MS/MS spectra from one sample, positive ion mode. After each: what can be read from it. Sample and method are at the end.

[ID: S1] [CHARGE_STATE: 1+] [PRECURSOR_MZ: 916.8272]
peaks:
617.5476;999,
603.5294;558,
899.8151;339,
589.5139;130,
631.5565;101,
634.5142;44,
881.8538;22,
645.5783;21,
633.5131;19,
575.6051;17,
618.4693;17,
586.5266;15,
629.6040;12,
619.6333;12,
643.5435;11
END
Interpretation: triacylglycerol; TG 55:3; C58H106O6; [M+NH4]+. RT = 4168 s.
Peak formulas, by exact mass: 617.5476 C40H73O4+; 603.5294 C39H71O4+; 589.5139 C38H69O4+

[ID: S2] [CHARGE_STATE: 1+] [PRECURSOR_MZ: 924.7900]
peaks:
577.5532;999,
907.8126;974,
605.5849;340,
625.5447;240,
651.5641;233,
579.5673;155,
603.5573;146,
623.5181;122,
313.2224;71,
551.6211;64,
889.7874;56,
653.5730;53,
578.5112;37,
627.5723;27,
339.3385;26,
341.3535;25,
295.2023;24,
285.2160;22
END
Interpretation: Ion formula C59H106NO6+; adduct and structure open. Estimated probability 0.92. RT = 4090 s.
Peak formulas, by exact mass: 651.5641 C44H75O3+; 623.5181 C38H71O6+; 579.5673 C38H75O3+; 577.5532 C38H73O3+

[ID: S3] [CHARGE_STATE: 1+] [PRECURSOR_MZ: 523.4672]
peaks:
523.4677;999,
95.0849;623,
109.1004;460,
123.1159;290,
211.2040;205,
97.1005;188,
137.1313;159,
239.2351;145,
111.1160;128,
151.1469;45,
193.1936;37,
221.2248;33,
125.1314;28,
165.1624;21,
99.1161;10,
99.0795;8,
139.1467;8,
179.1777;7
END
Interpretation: Ion formula C33H63O4+; adduct and structure open. Class: Glycerolipids. Estimated probability 0.96. RT = 4065 s.
Peak formulas, by exact mass: 523.4677 C33H63O4+ precursor; 239.2351 C16H31O+; 221.2248 C16H29+; 211.2040 C14H27O+; 193.1936 C14H25+; 151.1469 C11H19+; 137.1313 C10H17+; 125.1314 C9H17+; 123.1159 C9H15+; 111.1160 C8H15+; 109.1004 C8H13+; 97.1005 C7H13+; 95.0849 C7H11+

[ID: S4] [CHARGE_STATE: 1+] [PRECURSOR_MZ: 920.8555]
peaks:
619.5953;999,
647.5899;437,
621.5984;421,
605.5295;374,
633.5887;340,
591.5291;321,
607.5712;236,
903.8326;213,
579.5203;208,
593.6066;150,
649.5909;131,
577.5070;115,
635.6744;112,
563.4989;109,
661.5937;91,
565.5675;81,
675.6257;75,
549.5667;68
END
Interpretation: Ion formula C58H114NO6+; adduct and structure open. Estimated probability 0.99. RT = 4348 s.
Peak formulas, by exact mass: 903.8326 C58H111O6+ (loss of NH3); 675.6257 C44H83O4+; 647.5899 C42H79O4+; 619.5953 C41H79O3+; 591.5291 C38H71O4+; 563.4989 C36H67O4+

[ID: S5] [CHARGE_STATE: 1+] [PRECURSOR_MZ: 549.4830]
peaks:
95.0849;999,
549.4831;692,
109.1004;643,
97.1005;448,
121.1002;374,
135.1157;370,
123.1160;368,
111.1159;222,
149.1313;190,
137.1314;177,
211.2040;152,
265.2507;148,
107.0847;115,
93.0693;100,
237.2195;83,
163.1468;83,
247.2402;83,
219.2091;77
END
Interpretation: C35H65O4+; most likely C35H66O5 as [M+H-H2O]+. No structure assigned. Estimated probability 0.92. RT = 4048 s.
Peak formulas, by exact mass: 549.4831 C35H65O4+ precursor; 265.2507 C18H33O+; 247.2402 C18H31+; 237.2195 C16H29O+; 219.2091 C16H27+; 211.2040 C14H27O+; 163.1468 C12H19+; 149.1313 C11H17+; 137.1314 C10H17+; 135.1157 C10H15+; 123.1160 C9H15+; 121.1002 C9H13+; 111.1159 C8H15+; 109.1004 C8H13+; 107.0847 C8H11+; 97.1005 C7H13+; 95.0849 C7H11+; 93.0693 C7H9+

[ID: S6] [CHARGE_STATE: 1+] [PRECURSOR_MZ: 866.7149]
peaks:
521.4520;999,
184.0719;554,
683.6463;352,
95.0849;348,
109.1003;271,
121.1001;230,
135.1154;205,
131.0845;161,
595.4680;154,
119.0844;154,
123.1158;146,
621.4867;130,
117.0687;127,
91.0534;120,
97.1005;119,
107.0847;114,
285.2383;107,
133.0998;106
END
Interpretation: triacylglycerol; TG 52:7; C55H92O6; [M+NH4]+. Only the total of carbons and double bonds is known. RT = 3831 s.
Peak formulas, by exact mass: 595.4680 C39H63O4+; 521.4520 C33H61O4+; 135.1154 C10H15+; 133.0998 C10H13+; 131.0845 C10H11+; 123.1158 C9H15+; 121.1001 C9H13+; 119.0844 C9H11+; 117.0687 C9H9+; 109.1003 C8H13+; 107.0847 C8H11+; 97.1005 C7H13+; 95.0849 C7H11+; 91.0534 C7H7+

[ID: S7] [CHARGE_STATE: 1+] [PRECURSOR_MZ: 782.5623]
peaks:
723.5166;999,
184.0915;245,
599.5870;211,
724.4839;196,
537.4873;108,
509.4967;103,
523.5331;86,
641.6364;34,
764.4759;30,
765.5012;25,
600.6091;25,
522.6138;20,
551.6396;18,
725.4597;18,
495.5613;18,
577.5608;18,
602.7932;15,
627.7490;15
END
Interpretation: Ion formula C44H81NO8P+; adduct and structure open. Estimated probability 0.91. RT = 5137 s.
Peak formulas, by exact mass: 724.4839 C40H71NO8P+ (loss of C4H10); 723.5166 C41H74NO7P+•; 537.4873 C37H63NO+•

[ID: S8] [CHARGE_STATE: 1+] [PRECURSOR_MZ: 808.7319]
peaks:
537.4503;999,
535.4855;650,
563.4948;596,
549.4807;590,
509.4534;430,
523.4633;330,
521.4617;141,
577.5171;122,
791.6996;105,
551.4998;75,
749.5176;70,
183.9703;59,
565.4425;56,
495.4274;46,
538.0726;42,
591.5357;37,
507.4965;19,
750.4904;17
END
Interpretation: Level 3: TG 47:1 | C50H94O6 | [M+NH4]+. RT = 4006 s.
Peak formulas, by exact mass: 577.5171 C37H69O4+; 551.4998 C35H67O4+; 549.4807 C35H65O4+; 509.4534 C32H61O4+

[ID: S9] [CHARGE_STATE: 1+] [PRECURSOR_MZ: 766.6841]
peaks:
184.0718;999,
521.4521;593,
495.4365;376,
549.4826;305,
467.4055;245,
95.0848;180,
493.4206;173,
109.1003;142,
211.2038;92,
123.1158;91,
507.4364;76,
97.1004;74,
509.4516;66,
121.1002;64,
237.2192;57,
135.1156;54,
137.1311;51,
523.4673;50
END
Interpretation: Level 3: TG 44:1 | C47H88O6 | [M+NH4]+. Sum composition; the individual chains are not resolved. RT = 3861 s.
Peak formulas, by exact mass: 549.4826 C35H65O4+; 523.4673 C33H63O4+; 521.4521 C33H61O4+; 509.4516 C32H61O4+; 507.4364 C32H59O4+; 495.4365 C31H59O4+; 493.4206 C31H57O4+; 467.4055 C29H55O4+; 237.2192 C16H29O+; 211.2038 C14H27O+; 137.1311 C10H17+; 135.1156 C10H15+; 123.1158 C9H15+; 121.1002 C9H13+; 109.1003 C8H13+; 97.1004 C7H13+; 95.0848 C7H11+

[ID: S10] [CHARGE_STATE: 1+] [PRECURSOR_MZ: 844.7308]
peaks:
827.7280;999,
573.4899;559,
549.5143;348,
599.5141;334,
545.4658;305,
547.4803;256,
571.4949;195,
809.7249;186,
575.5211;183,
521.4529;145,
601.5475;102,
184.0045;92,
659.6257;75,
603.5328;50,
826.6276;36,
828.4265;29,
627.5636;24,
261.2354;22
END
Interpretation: Ion formula C53H98NO6+; adduct and structure open. Estimated probability 0.95. RT = 3910 s.
Peak formulas, by exact mass: 827.7280 C53H97NO5+•; 659.6257 C44H83O3+; 603.5328 C39H71O4+; 575.5211 C34H71O6+; 521.4529 C33H61O4+

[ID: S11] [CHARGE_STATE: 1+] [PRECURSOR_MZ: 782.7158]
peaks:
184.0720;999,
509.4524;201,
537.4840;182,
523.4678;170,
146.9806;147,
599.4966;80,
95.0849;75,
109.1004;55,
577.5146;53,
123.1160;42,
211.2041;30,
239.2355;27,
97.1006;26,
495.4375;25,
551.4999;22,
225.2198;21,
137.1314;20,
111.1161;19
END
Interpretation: C48H92O6, seen as [M+NH4]+: TG 45:0. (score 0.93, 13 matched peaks). RT = 4040 s.
Peak formulas, by exact mass: 537.4840 C34H65O4+; 523.4678 C33H63O4+; 509.4524 C32H61O4+; 211.2041 C14H27O+; 184.0720 C9H12O4+•; 137.1314 C10H17+; 123.1160 C9H15+; 109.1004 C8H13+; 97.1006 C7H13+; 95.0849 C7H11+

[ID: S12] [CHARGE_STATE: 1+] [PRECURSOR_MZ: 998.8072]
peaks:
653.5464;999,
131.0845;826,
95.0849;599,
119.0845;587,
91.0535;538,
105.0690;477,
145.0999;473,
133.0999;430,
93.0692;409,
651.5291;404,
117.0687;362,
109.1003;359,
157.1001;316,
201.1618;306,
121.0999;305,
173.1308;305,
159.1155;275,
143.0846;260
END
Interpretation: Level 3: TG 62:11 | C65H104O6 | [M+NH4]+. Only the total of carbons and double bonds is known. RT = 4009 s.
Peak formulas, by exact mass: 653.5464 C43H73O4+; 651.5291 C43H71O4+; 201.1618 C15H21+; 173.1308 C13H17+; 159.1155 C12H15+; 157.1001 C12H13+; 145.0999 C11H13+; 143.0846 C11H11+; 133.0999 C10H13+; 131.0845 C10H11+; 121.0999 C9H13+; 119.0845 C9H11+; 117.0687 C9H9+; 109.1003 C8H13+; 105.0690 C8H9+; 95.0849 C7H11+; 93.0692 C7H9+; 91.0535 C7H7+

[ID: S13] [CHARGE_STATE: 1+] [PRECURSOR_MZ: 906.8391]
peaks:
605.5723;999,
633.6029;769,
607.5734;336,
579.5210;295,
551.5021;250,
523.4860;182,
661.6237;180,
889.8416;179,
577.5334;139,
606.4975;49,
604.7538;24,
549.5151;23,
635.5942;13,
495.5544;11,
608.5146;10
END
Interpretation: Ion formula C57H112NO6+; adduct and structure open. Estimated probability 0.99. RT = 4295 s.
Peak formulas, by exact mass: 551.5021 C35H67O4+

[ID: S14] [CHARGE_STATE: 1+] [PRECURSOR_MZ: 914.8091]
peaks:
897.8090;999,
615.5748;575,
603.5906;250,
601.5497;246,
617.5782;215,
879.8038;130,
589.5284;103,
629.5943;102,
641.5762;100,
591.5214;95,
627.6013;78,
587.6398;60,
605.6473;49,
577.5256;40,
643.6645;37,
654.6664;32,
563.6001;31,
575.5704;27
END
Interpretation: Ion formula C58H108NO6+; adduct and structure open. Estimated probability 0.97. RT = 4112 s.
Peak formulas, by exact mass: 897.8090 C58H107NO5+•; 627.6013 C43H79O2+; 601.5497 C40H73O3+

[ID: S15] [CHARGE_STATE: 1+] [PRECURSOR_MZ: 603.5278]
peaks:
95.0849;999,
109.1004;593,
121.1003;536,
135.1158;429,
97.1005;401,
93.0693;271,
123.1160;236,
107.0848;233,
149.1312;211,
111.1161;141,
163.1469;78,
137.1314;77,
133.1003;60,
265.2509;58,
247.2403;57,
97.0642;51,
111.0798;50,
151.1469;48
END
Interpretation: Ion formula C39H71O4+; adduct and structure open. Class: Glycerolipids. Estimated probability 1.00. RT = 4080 s.
Peak formulas, by exact mass: 265.2509 C18H33O+; 247.2403 C18H31+; 163.1469 C12H19+; 151.1469 C11H19+; 149.1312 C11H17+; 137.1314 C10H17+; 135.1158 C10H15+; 133.1003 C10H13+; 123.1160 C9H15+; 121.1003 C9H13+; 111.1161 C8H15+; 111.0798 C7H11O+; 109.1004 C8H13+; 107.0848 C8H11+; 97.1005 C7H13+; 97.0642 C6H9O+; 95.0849 C7H11+; 93.0693 C7H9+

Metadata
Species: Homo sapiens
Mass spectrometer: LTQ Orbitrap Velos
Preparation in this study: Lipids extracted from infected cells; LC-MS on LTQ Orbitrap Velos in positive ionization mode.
Run details: dose: MOI 5; strain: 2B4; treatment: icSARS-CoV delta ORF6 mutant infection; time: 12 h post-infection; method: lipidomics, positive ionization, LTQ Orbitrap Velos; material: cells
Title: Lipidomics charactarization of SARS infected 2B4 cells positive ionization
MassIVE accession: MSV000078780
